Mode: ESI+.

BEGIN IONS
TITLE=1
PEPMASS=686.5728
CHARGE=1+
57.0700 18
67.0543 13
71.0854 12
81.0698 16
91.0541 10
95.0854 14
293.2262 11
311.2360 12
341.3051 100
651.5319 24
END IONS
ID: Lipid: DG 18:0_22:6 (C43H72O5, [M+NH4]+). Retention 14.7 min. CE 32.
Peak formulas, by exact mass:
- 57.0700 C4H9+
- 67.0543 C5H7+
- 71.0854 C5H11+
- 81.0698 C6H9+
- 91.0541 C7H7+
- 95.0854 C7H11+
- 293.2262 C22H29+
- 311.2360 C22H31O+
- 341.3051 C21H41O3+
- 651.5319 C43H71O4+ (H2O + NH3 lost)

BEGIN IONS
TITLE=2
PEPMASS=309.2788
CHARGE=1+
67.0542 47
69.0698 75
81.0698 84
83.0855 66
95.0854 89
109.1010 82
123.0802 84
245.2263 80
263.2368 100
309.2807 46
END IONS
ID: Composition C20H37O2+; not identified further. Retention 14.7 min. CE 32.
Peak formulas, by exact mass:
- 67.0542 C5H7+
- 69.0698 C5H9+
- 81.0698 C6H9+
- 83.0855 C6H11+
- 95.0854 C7H11+
- 109.1010 C8H13+
- 245.2263 C18H29+ (C2H8O2 lost)
- 263.2368 C18H31O+ (C2H6O lost)
- 309.2807 C20H37O2+ (precursor)

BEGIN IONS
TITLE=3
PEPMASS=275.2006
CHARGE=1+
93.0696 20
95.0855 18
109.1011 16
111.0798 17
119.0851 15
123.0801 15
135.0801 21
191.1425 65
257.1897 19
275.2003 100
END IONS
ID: Composition C18H27O2+; not identified further. Retention 14.7 min. CE 32.
Peak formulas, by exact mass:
- 93.0696 C7H9+ (C11H18O2 lost)
- 95.0855 C7H11+ (C11H16O2 lost)
- 109.1011 C8H13+ (C10H14O2 lost)
- 111.0798 C7H11O+ (C11H16O lost)
- 119.0851 C9H11+ (C9H16O2 lost)
- 135.0801 C9H11O+ (C9H16O lost)
- 191.1425 C13H19O+ (C5H8O lost)
- 257.1897 C18H25O+ (H2O lost)
- 275.2003 C18H27O2+ (precursor)
Possible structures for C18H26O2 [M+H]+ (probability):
- CC(=O)C=CC=C(C)C=CC12OC1(C)CCCC2(C)C: 0.19
- CC(=O)CCC=C(C)C=CC1=C(C)C(=O)CCC1(C)C: 0.17
- CC(=O)CCC=C(C)C=CC1C(C)=CC(=O)CC1(C)C: 0.04
- CC(=O)C=CC1(C)C(C)CCC2(C)C(C)=CC(=O)CC21: 0.04
- something else: 0.56

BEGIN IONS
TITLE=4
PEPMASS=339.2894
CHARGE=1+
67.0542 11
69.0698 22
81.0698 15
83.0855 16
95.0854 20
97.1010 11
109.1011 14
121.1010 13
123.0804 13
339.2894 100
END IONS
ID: Composition C21H39O3+; not identified further. Class: Glycerolipids. May be an in-source fragment. Retention 14.8 min. CE 32.
Peak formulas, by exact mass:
- 67.0542 C5H7+
- 69.0698 C5H9+
- 81.0698 C6H9+
- 83.0855 C6H11+
- 95.0854 C7H11+
- 97.1010 C7H13+
- 109.1011 C8H13+
- 339.2894 C21H39O3+ (precursor)

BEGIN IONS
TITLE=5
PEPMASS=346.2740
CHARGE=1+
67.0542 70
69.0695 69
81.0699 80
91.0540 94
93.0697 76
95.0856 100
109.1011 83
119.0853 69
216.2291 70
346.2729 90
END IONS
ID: Composition C22H36NO2+; not identified further. Retention 14.8 min. CE 32.
Peak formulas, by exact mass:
- 67.0542 C5H7+
- 69.0695 C5H9+
- 81.0699 C6H9+
- 91.0540 C7H7+
- 93.0697 C7H9+
- 95.0856 C7H11+
- 109.1011 C8H13+
- 119.0853 C9H11+
- 346.2729 C22H36NO2+ (precursor)

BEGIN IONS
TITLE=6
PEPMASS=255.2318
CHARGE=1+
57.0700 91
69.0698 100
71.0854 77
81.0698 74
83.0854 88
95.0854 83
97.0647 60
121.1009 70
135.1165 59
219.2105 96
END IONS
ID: Composition C16H31O2+; not identified further. Class: Fatty Acyls. Retention 14.8 min. CE 32.
Peak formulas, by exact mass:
- 57.0700 C4H9+ (C12H22O2 lost)
- 69.0698 C5H9+ (C11H22O2 lost)
- 71.0854 C5H11+ (C11H20O2 lost)
- 81.0698 C6H9+ (C10H22O2 lost)
- 83.0854 C6H11+ (C10H20O2 lost)
- 95.0854 C7H11+ (C9H20O2 lost)
- 97.0647 C6H9O+ (C10H22O lost)
- 135.1165 C10H15+ (C6H16O2 lost)
- 219.2105 C16H27+ (2 H2O lost)

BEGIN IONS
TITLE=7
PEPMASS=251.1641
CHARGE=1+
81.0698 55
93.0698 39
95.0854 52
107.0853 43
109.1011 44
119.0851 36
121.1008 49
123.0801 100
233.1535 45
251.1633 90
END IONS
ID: Composition C15H23O3+; not identified further. May be an in-source fragment. Retention 14.8 min. CE 32.
Peak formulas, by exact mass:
- 81.0698 C6H9+ (C9H14O3 lost)
- 93.0698 C7H9+ (C8H14O3 lost)
- 95.0854 C7H11+ (C8H12O3 lost)
- 107.0853 C8H11+ (C7H12O3 lost)
- 109.1011 C8H13+ (C7H10O3 lost)
- 119.0851 C9H11+ (C6H12O3 lost)
- 233.1535 C15H21O2+ (H2O lost)
- 251.1633 C15H23O3+ (precursor)

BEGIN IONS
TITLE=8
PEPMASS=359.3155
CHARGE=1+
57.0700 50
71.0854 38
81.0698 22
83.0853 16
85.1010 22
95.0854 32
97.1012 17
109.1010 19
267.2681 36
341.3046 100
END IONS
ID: C21H43O4+; most likely C21H42O4 as [M+H]+. No structure assigned. Retention 14.8 min. CE 32.
Peak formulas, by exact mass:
- 57.0700 C4H9+
- 71.0854 C5H11+
- 81.0698 C6H9+
- 83.0853 C6H11+
- 85.1010 C6H13+
- 95.0854 C7H11+
- 97.1012 C7H13+
- 109.1010 C8H13+
- 267.2681 C18H35O+ (C3H8O3 lost)
- 341.3046 C21H41O3+ (H2O lost)

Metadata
Source: Mus musculus
MS platform: Thermo Q Exactive HF hybrid Orbitrap
Material: liver
Medium: standard chow diet
Title: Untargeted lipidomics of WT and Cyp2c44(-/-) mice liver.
